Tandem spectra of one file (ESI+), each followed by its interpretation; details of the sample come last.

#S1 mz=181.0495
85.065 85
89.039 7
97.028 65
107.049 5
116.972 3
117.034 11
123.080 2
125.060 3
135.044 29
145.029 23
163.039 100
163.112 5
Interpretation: C9H8O4, [M+H]+: Caffeic acid or an isomer (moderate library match). c1(O)cc(C=CC(=O)O)ccc1O. RT = 11.0 min.
Annotated peaks: 89.039 C7H5+ (loss of C2H4O4); 107.049 C7H7O+ (loss of C2H2O3); 117.034 C8H5O+ (loss of CH2O2 + H2O); 135.044 C8H7O2+ (loss of CH2O2); 145.029 C9H5O2+ (loss of 2 H2O); 163.039 C9H7O3+ (loss of H2O)

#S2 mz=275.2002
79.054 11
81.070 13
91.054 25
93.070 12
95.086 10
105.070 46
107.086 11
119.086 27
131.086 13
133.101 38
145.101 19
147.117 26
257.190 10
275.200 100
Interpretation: Composition C18H27O2+; not identified further. Class: Fatty Acyls. RT = 11.0 min.
Annotated peaks: 79.054 C6H7+ (loss of C12H20O2); 81.070 C6H9+ (loss of C12H18O2); 91.054 C7H7+ (loss of C11H20O2); 93.070 C7H9+ (loss of C11H18O2); 95.086 C7H11+ (loss of C11H16O2); 105.070 C8H9+ (loss of C10H18O2); 107.086 C8H11+ (loss of C10H16O2); 119.086 C9H11+ (loss of C9H16O2); 131.086 C10H11+ (loss of C8H16O2); 133.101 C10H13+ (loss of C8H14O2); 145.101 C11H13+ (loss of C7H14O2); 147.117 C11H15+ (loss of C7H12O2); 257.190 C18H25O+ (loss of H2O); 275.200 precursor

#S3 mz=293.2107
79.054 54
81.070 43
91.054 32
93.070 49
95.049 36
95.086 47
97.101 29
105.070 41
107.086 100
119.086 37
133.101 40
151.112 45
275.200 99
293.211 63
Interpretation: Composition C18H29O3+; not identified further. RT = 11.0 min.
Annotated peaks: 79.054 C6H7+; 81.070 C6H9+; 91.054 C7H7+; 93.070 C7H9+; 95.049 C6H7O+ (loss of C12H22O2); 95.086 C7H11+ (loss of C11H18O3); 97.101 C7H13+ (loss of C11H16O3); 105.070 C8H9+ (loss of C10H20O3); 107.086 C8H11+ (loss of C10H18O3); 119.086 C9H11+ (loss of C9H18O3); 133.101 C10H13+ (loss of C8H16O3); 151.112 C10H15O+ (loss of C8H14O2); 275.200 C18H27O2+ (loss of H2O); 293.211 precursor

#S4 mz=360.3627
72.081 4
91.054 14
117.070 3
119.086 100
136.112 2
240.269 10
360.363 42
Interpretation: Composition C25H46N+; not identified further. RT = 11.0 min.
Annotated peaks: 72.081 C4H10N+; 91.054 C7H7+; 119.086 C9H11+; 240.269 C16H34N+ (loss of C9H12); 360.363 precursor

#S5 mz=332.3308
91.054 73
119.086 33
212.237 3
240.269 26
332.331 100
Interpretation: Composition C23H42N+; not identified further. RT = 11.0 min.
Annotated peaks: 91.054 C7H7+; 119.086 C9H11+; 212.237 C14H30N+ (loss of C9H12); 240.269 C16H34N+ (loss of C7H8); 332.331 precursor

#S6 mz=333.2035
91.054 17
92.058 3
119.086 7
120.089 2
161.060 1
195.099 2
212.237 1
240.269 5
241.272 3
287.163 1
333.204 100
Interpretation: Ion C18H30NaO4+, likely [M+Na]+ of C18H30O4; structure open. RT = 11.0 min.
Annotated peaks: 91.054 C7H7+; 119.086 C9H11+; 195.099 C9H16NaO3+ (loss of C9H14O); 333.204 precursor

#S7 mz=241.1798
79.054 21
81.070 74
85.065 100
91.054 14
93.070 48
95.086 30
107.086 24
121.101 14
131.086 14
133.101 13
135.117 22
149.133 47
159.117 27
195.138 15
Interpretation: Composition C14H25O3+; not identified further. RT = 11.0 min.
Annotated peaks: 79.054 C6H7+ (loss of C8H18O3); 81.070 C6H9+ (loss of C8H16O3); 85.065 C5H9O+ (loss of C9H16O2); 91.054 C7H7+ (loss of C7H18O3); 93.070 C7H9+ (loss of C7H16O3); 95.086 C7H11+ (loss of C7H14O3); 107.086 C8H11+ (loss of C6H14O3); 121.101 C9H13+ (loss of C5H12O3); 131.086 C10H11+ (loss of C4H14O3); 135.117 C10H15+ (loss of C4H10O3); 149.133 C11H17+ (loss of C3H8O3); 159.117 C12H15+ (loss of C2H10O3); 195.138 C12H19O2+ (loss of C2H6O)

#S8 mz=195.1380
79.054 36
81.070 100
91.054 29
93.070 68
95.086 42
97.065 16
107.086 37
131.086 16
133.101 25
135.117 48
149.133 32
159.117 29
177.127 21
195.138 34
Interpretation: Composition C12H19O2+; not identified further. Possibly formed in the source. RT = 11.0 min.
Annotated peaks: 79.054 C6H7+ (loss of C6H12O2); 81.070 C6H9+ (loss of C6H10O2); 91.054 C7H7+ (loss of C5H12O2); 93.070 C7H9+ (loss of C5H10O2); 95.086 C7H11+ (loss of C5H8O2); 97.065 C6H9O+ (loss of C6H10O); 107.086 C8H11+ (loss of C4H8O2); 131.086 C10H11+ (loss of C2H8O2); 133.101 C10H13+ (loss of C2H6O2); 135.117 C10H15+ (loss of C2H4O2); 149.133 C11H17+ (loss of CH2O2); 159.117 C12H15+ (loss of 2 H2O); 177.127 C12H17O+ (loss of H2O); 195.138 precursor

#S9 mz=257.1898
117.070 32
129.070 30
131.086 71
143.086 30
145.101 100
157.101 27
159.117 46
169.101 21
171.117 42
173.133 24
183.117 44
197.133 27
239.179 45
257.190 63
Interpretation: Composition C18H25O+; not identified further. RT = 11.0 min.
Annotated peaks: 117.070 C9H9+ (loss of C9H16O); 129.070 C10H9+ (loss of C8H16O); 131.086 C10H11+ (loss of C8H14O); 143.086 C11H11+ (loss of C7H14O); 145.101 C11H13+ (loss of C7H12O); 157.101 C12H13+ (loss of C6H12O); 159.117 C12H15+ (loss of C6H10O); 169.101 C13H13+ (loss of C5H12O); 171.117 C13H15+ (loss of C5H10O); 173.133 C13H17+ (loss of C5H8O); 183.117 C14H15+ (loss of C4H10O); 197.133 C15H17+ (loss of C3H8O); 239.179 C18H23+ (loss of H2O); 257.190 precursor

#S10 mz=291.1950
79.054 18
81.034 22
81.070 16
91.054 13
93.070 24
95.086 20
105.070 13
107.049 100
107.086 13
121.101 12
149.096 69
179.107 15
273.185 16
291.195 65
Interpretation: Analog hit: FA 18:4 | [M+H]+ | delta +13.9793 | +O -H2. 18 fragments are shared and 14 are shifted. So [M+H]+ of C18H26O3. Probably CH2 oxidized to a carbonyl; the site is not known. The formula is firmer than the structure. RT = 11.1 min.
Annotated peaks: 79.054 C6H7+; 81.034 C5H5O+; 81.070 C6H9+; 91.054 C7H7+; 93.070 C7H9+ (loss of C11H18O3); 95.086 C7H11+ (loss of C11H16O3); 105.070 C8H9+ (loss of C10H18O3); 107.049 C7H7O+ (loss of C11H20O2); 107.086 C8H11+ (loss of C10H16O3); 121.101 C9H13+ (loss of C9H14O3); 149.096 C10H13O+ (loss of C8H14O2); 179.107 C11H15O2+ (loss of C7H12O); 273.185 C18H25O2+ (loss of H2O); 291.195 precursor

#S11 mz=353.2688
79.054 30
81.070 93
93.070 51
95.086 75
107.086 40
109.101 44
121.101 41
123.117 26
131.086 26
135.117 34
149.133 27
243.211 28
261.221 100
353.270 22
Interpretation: Composition C21H37O4+; not identified further. RT = 11.1 min.
Annotated peaks: 79.054 C6H7+; 81.070 C6H9+; 93.070 C7H9+; 95.086 C7H11+; 107.086 C8H11+; 109.101 C8H13+; 121.101 C9H13+; 123.117 C9H15+; 131.086 C10H11+; 135.117 C10H15+; 149.133 C11H17+; 243.211 C18H27+ (loss of C3H10O4); 261.221 C18H29O+ (loss of C3H8O3); 353.270 precursor

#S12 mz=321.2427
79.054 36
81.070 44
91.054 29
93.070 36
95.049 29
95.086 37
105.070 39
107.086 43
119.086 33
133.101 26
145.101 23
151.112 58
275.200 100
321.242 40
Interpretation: Ion C20H33O3+, likely [M+H]+ of C20H32O3; structure open. RT = 11.1 min.
Annotated peaks: 79.054 C6H7+; 81.070 C6H9+; 91.054 C7H7+; 93.070 C7H9+; 95.049 C6H7O+; 95.086 C7H11+; 105.070 C8H9+; 107.086 C8H11+; 119.086 C9H11+; 133.101 C10H13+ (loss of C10H20O3); 145.101 C11H13+ (loss of C9H20O3); 151.112 C10H15O+ (loss of C10H18O2); 275.200 C18H27O2+ (loss of C2H6O); 321.242 precursor

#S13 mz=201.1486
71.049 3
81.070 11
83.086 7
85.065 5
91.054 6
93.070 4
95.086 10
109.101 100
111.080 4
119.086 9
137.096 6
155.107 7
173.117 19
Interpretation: Ion C11H21O3+, likely [M+H]+ of C11H20O3; structure open. RT = 11.1 min.
Annotated peaks: 81.070 C6H9+ (loss of C5H12O3); 83.086 C6H11+ (loss of C5H10O3); 85.065 C5H9O+ (loss of C6H12O2); 91.054 C7H7+ (loss of C4H14O3); 93.070 C7H9+ (loss of C4H12O3); 95.086 C7H11+ (loss of C4H10O3); 109.101 C8H13+ (loss of C3H8O3); 119.086 C9H11+ (loss of C2H10O3); 137.096 C9H13O+ (loss of C2H8O2); 155.107 C9H15O2+ (loss of C2H6O); 173.117 C9H17O3+ (loss of C2H4)
Ranked candidates for C11H20O3 [M+H]+: Ethyl 9-oxononanoate, CCOC(=O)CCCCCCCC=O: 0.25; other: 0.75

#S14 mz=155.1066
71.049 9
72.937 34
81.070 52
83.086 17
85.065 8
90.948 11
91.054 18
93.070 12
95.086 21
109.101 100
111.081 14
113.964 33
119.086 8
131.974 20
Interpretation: Ion C9H15O2+, likely [M+H]+ of C9H14O2; structure open. RT = 11.2 min.
Annotated peaks: 71.049 C4H7O+ (loss of C5H8O); 81.070 C6H9+ (loss of C3H6O2); 83.086 C6H11+ (loss of C3H4O2); 85.065 C5H9O+ (loss of C4H6O); 91.054 C7H7+ (loss of C2H8O2); 93.070 C7H9+ (loss of C2H6O2); 95.086 C7H11+ (loss of C2H4O2); 109.101 C8H13+ (loss of CH2O2); 111.081 C7H11O+ (loss of C2H4O); 119.086 C9H11+ (loss of 2 H2O)

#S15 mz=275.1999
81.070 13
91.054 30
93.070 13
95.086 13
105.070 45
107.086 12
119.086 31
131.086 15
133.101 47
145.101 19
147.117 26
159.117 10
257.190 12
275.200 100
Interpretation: Composition C18H27O2+; not identified further. RT = 11.2 min.
Annotated peaks: 81.070 C6H9+ (loss of C12H18O2); 91.054 C7H7+ (loss of C11H20O2); 93.070 C7H9+ (loss of C11H18O2); 95.086 C7H11+ (loss of C11H16O2); 105.070 C8H9+ (loss of C10H18O2); 107.086 C8H11+ (loss of C10H16O2); 119.086 C9H11+ (loss of C9H16O2); 131.086 C10H11+ (loss of C8H16O2); 133.101 C10H13+ (loss of C8H14O2); 145.101 C11H13+ (loss of C7H14O2); 147.117 C11H15+ (loss of C7H12O2); 159.117 C12H15+ (loss of C6H12O2); 257.190 C18H25O+ (loss of H2O); 275.200 precursor

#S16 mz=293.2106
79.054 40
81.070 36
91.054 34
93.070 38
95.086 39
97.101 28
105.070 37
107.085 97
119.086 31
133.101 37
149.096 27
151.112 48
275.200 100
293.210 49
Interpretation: Composition C18H29O3+; not identified further. Class: Fatty Acyls. RT = 11.2 min.
Annotated peaks: 79.054 C6H7+; 81.070 C6H9+; 91.054 C7H7+; 93.070 C7H9+; 95.086 C7H11+ (loss of C11H18O3); 97.101 C7H13+ (loss of C11H16O3); 105.070 C8H9+ (loss of C10H20O3); 107.085 C8H11+ (loss of C10H18O3); 119.086 C9H11+ (loss of C9H18O3); 133.101 C10H13+ (loss of C8H16O3); 149.096 C10H13O+ (loss of C8H16O2); 151.112 C10H15O+ (loss of C8H14O2); 275.200 C18H27O2+ (loss of H2O); 293.210 precursor

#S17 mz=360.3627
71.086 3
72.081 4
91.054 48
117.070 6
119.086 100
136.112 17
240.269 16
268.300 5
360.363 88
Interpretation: Composition C25H46N+; not identified further. RT = 11.2 min.
Annotated peaks: 72.081 C4H10N+; 91.054 C7H7+; 117.070 C9H9+; 119.086 C9H11+; 136.112 C9H14N+; 240.269 C16H34N+ (loss of C9H12); 268.300 C18H38N+ (loss of C7H8); 360.363 precursor

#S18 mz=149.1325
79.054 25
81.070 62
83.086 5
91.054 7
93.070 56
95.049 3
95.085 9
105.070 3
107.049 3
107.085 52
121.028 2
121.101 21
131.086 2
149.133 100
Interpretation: Composition C11H17+; not identified further. RT = 11.2 min.
Annotated peaks: 79.054 C6H7+ (loss of C5H10); 81.070 C6H9+ (loss of C5H8); 83.086 C6H11+ (loss of C5H6); 91.054 C7H7+ (loss of C4H10); 93.070 C7H9+ (loss of C4H8); 95.085 C7H11+ (loss of C4H6); 105.070 C8H9+ (loss of C3H8); 107.085 C8H11+ (loss of C3H6); 121.101 C9H13+ (loss of C2H4); 149.133 precursor

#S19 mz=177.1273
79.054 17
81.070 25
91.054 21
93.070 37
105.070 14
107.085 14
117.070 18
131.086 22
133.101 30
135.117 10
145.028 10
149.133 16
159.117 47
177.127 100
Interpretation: Composition C12H17O+; not identified further. RT = 11.2 min.
Annotated peaks: 79.054 C6H7+ (loss of C6H10O); 81.070 C6H9+ (loss of C6H8O); 91.054 C7H7+ (loss of C5H10O); 93.070 C7H9+ (loss of C5H8O); 105.070 C8H9+ (loss of C4H8O); 107.085 C8H11+ (loss of C4H6O); 117.070 C9H9+ (loss of C3H8O); 131.086 C10H11+ (loss of C2H6O); 133.101 C10H13+ (loss of C2H4O); 135.117 C10H15+ (loss of C2H2O); 149.133 C11H17+ (loss of CO); 159.117 C12H15+ (loss of H2O); 177.127 precursor

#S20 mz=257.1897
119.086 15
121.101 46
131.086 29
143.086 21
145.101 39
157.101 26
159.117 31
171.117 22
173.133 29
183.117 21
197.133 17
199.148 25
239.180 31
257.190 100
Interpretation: Composition C18H25O+; not identified further. Class: Prenol lipids. RT = 11.2 min.
Annotated peaks: 119.086 C9H11+ (loss of C9H14O); 121.101 C9H13+ (loss of C9H12O); 131.086 C10H11+ (loss of C8H14O); 143.086 C11H11+ (loss of C7H14O); 145.101 C11H13+ (loss of C7H12O); 157.101 C12H13+ (loss of C6H12O); 159.117 C12H15+ (loss of C6H10O); 171.117 C13H15+ (loss of C5H10O); 173.133 C13H17+ (loss of C5H8O); 183.117 C14H15+ (loss of C4H10O); 197.133 C15H17+ (loss of C3H8O); 199.148 C15H19+ (loss of C3H6O); 239.180 C18H23+ (loss of H2O); 257.190 precursor

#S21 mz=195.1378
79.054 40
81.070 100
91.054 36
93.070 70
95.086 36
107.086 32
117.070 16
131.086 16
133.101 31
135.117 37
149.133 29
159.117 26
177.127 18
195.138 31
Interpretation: Composition C12H19O2+; not identified further. RT = 11.2 min.
Annotated peaks: 79.054 C6H7+ (loss of C6H12O2); 81.070 C6H9+ (loss of C6H10O2); 91.054 C7H7+ (loss of C5H12O2); 93.070 C7H9+ (loss of C5H10O2); 95.086 C7H11+ (loss of C5H8O2); 107.086 C8H11+ (loss of C4H8O2); 117.070 C9H9+ (loss of C3H10O2); 131.086 C10H11+ (loss of C2H8O2); 133.101 C10H13+ (loss of C2H6O2); 135.117 C10H15+ (loss of C2H4O2); 149.133 C11H17+ (loss of CH2O2); 159.117 C12H15+ (loss of 2 H2O); 177.127 C12H17O+ (loss of H2O); 195.138 precursor

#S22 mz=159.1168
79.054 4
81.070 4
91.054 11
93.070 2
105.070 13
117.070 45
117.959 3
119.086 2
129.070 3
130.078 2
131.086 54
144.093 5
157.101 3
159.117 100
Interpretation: Composition C12H15+; not identified further. RT = 11.2 min.
Annotated peaks: 79.054 C6H7+ (loss of C6H8); 81.070 C6H9+ (loss of C6H6); 91.054 C7H7+ (loss of C5H8); 105.070 C8H9+ (loss of C4H6); 117.070 C9H9+ (loss of C3H6); 129.070 C10H9+ (loss of C2H6); 131.086 C10H11+ (loss of C2H4); 159.117 precursor

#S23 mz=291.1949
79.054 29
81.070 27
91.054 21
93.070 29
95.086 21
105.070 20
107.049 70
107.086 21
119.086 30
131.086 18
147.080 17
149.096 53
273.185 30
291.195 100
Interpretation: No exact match. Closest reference: FA 18:4;O ([M+H]+ 293.2111), shifted by -2.0157 (-H2). 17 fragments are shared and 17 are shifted. Formula C18H26O3, [M+H]+. Treat the relationship as a lead only. RT = 11.2 min.
Annotated peaks: 79.054 C6H7+; 81.070 C6H9+; 91.054 C7H7+; 93.070 C7H9+ (loss of C11H18O3); 95.086 C7H11+ (loss of C11H16O3); 105.070 C8H9+ (loss of C10H18O3); 107.049 C7H7O+ (loss of C11H20O2); 107.086 C8H11+ (loss of C10H16O3); 119.086 C9H11+ (loss of C9H16O3); 131.086 C10H11+ (loss of C8H16O3); 147.080 C10H11O+ (loss of C8H16O2); 149.096 C10H13O+ (loss of C8H14O2); 273.185 C18H25O2+ (loss of H2O); 291.195 precursor

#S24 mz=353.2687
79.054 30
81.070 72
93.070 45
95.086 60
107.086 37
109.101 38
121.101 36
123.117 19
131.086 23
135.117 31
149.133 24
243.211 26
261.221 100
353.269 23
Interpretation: Composition C21H37O4+; not identified further. RT = 11.2 min.
Annotated peaks: 79.054 C6H7+; 81.070 C6H9+; 93.070 C7H9+; 95.086 C7H11+; 107.086 C8H11+; 109.101 C8H13+; 121.101 C9H13+; 123.117 C9H15+; 131.086 C10H11+; 135.117 C10H15+; 149.133 C11H17+; 243.211 C18H27+ (loss of C3H10O4); 261.221 C18H29O+ (loss of C3H8O3); 353.269 precursor

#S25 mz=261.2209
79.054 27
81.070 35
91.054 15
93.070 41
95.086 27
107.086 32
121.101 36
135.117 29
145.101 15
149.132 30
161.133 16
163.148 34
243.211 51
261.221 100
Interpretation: Composition C18H29O+; not identified further. RT = 11.3 min.
Annotated peaks: 79.054 C6H7+ (loss of C12H22O); 81.070 C6H9+ (loss of C12H20O); 91.054 C7H7+ (loss of C11H22O); 93.070 C7H9+ (loss of C11H20O); 95.086 C7H11+ (loss of C11H18O); 107.086 C8H11+ (loss of C10H18O); 121.101 C9H13+ (loss of C9H16O); 135.117 C10H15+ (loss of C8H14O); 145.101 C11H13+ (loss of C7H16O); 149.132 C11H17+ (loss of C7H12O); 161.133 C12H17+ (loss of C6H12O); 163.148 C12H19+ (loss of C6H10O); 243.211 C18H27+ (loss of H2O); 261.221 precursor

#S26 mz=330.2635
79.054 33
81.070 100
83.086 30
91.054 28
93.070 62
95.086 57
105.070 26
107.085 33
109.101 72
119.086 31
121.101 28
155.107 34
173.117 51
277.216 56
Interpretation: Composition C18H36NO4+; not identified further. RT = 11.3 min.
Annotated peaks: 79.054 C6H7+; 81.070 C6H9+; 83.086 C6H11+; 91.054 C7H7+; 93.070 C7H9+; 95.086 C7H11+; 105.070 C8H9+; 107.085 C8H11+; 109.101 C8H13+; 119.086 C9H11+; 121.101 C9H13+; 155.107 C9H15O2+ (loss of C9H21NO2); 173.117 C9H17O3+ (loss of C9H19NO); 277.216 C18H29O2+ (loss of 2 H2O + NH3)

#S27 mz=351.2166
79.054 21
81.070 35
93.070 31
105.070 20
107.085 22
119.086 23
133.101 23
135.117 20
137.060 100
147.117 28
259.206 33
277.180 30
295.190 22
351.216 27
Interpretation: Composition C20H31O5+; not identified further. RT = 11.3 min.
Annotated peaks: 79.054 C6H7+; 81.070 C6H9+; 93.070 C7H9+; 105.070 C8H9+; 107.085 C8H11+; 119.086 C9H11+; 133.101 C10H13+; 135.117 C10H15+; 137.060 C8H9O2+; 147.117 C11H15+; 259.206 C18H27O+ (loss of C2H4O4); 277.180 C17H25O3+ (loss of C3H6O2); 295.190 C17H27O4+ (loss of C3H4O); 351.216 precursor

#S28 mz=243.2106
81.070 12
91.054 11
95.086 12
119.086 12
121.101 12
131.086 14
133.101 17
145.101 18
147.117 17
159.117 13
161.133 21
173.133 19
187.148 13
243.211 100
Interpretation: Composition C18H27+; not identified further. RT = 11.3 min.
Annotated peaks: 81.070 C6H9+ (loss of C12H18); 91.054 C7H7+ (loss of C11H20); 95.086 C7H11+ (loss of C11H16); 119.086 C9H11+ (loss of C9H16); 121.101 C9H13+ (loss of C9H14); 131.086 C10H11+ (loss of C8H16); 133.101 C10H13+ (loss of C8H14); 145.101 C11H13+ (loss of C7H14); 147.117 C11H15+ (loss of C7H12); 159.117 C12H15+ (loss of C6H12); 161.133 C12H17+ (loss of C6H10); 173.133 C13H17+ (loss of C5H10); 187.148 C14H19+ (loss of C4H8); 243.211 precursor

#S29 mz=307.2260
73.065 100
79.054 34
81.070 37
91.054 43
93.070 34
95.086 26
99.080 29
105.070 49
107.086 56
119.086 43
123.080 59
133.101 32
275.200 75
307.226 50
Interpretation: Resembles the [M+H-2H2O]+ spectrum of FA 18:2;O3 (m/z 293.2111); the precursor differs by +CH2. 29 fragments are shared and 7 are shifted. That gives C19H31O3+. Most simply one more CH2 (methylated form or homolog), position undetermined. The scaffold is a hypothesis. RT = 11.3 min.
Annotated peaks: 79.054 C6H7+; 81.070 C6H9+; 91.054 C7H7+; 93.070 C7H9+; 95.086 C7H11+; 105.070 C8H9+; 107.086 C8H11+; 119.086 C9H11+ (loss of C10H20O3); 123.080 C8H11O+ (loss of C11H20O2); 133.101 C10H13+ (loss of C9H18O3); 275.200 C18H27O2+ (loss of CH4O); 307.226 precursor

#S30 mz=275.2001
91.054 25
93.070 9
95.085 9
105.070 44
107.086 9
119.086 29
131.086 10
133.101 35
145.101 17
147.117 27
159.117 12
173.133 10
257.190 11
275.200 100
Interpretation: Composition C18H27O2+; not identified further. Class: Fatty Acyls. RT = 11.3 min.
Annotated peaks: 91.054 C7H7+ (loss of C11H20O2); 93.070 C7H9+ (loss of C11H18O2); 95.085 C7H11+ (loss of C11H16O2); 105.070 C8H9+ (loss of C10H18O2); 107.086 C8H11+ (loss of C10H16O2); 119.086 C9H11+ (loss of C9H16O2); 131.086 C10H11+ (loss of C8H16O2); 133.101 C10H13+ (loss of C8H14O2); 145.101 C11H13+ (loss of C7H14O2); 147.117 C11H15+ (loss of C7H12O2); 159.117 C12H15+ (loss of C6H12O2); 173.133 C13H17+ (loss of C5H10O2); 257.190 C18H25O+ (loss of H2O); 275.200 precursor

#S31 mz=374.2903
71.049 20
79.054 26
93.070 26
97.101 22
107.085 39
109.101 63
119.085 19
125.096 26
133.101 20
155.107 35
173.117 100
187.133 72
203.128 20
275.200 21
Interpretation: Composition C20H40NO5+; not identified further. RT = 11.3 min.
Annotated peaks: 71.049 C4H7O+; 79.054 C6H7+; 93.070 C7H9+; 97.101 C7H13+; 107.085 C8H11+; 109.101 C8H13+; 119.085 C9H11+; 125.096 C8H13O+; 133.101 C10H13+; 155.107 C9H15O2+; 173.117 C9H17O3+; 187.133 C10H19O3+ (loss of C10H21NO2); 203.128 C10H19O4+ (loss of C10H21NO); 275.200 C18H27O2+ (loss of C2H13NO3)

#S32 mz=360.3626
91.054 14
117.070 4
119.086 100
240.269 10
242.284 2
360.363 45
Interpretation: Composition C25H46N+; not identified further. Class: Benzene and substituted derivatives. RT = 11.3 min.
Annotated peaks: 91.054 C7H7+; 119.086 C9H11+; 240.269 C16H34N+ (loss of C9H12); 360.363 precursor

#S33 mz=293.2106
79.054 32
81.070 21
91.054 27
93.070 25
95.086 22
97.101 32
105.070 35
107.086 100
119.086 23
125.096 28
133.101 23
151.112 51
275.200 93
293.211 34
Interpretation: Composition C18H29O3+; not identified further. Class: Fatty Acyls. RT = 11.3 min.
Annotated peaks: 79.054 C6H7+; 81.070 C6H9+; 91.054 C7H7+; 93.070 C7H9+; 95.086 C7H11+ (loss of C11H18O3); 97.101 C7H13+ (loss of C11H16O3); 105.070 C8H9+ (loss of C10H20O3); 107.086 C8H11+ (loss of C10H18O3); 119.086 C9H11+ (loss of C9H18O3); 125.096 C8H13O+ (loss of C10H16O2); 133.101 C10H13+ (loss of C8H16O3); 151.112 C10H15O+ (loss of C8H14O2); 275.200 C18H27O2+ (loss of H2O); 293.211 precursor

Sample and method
Source given for the study: Solanum lycopersicum
Instrument: Q Exactive
Preparation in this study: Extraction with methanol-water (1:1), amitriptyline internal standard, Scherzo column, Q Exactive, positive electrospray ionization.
Extract: methanol-water (1:1)
Method: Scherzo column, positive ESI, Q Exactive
Data set: Tomato Endophyte Positive Mode
Accession: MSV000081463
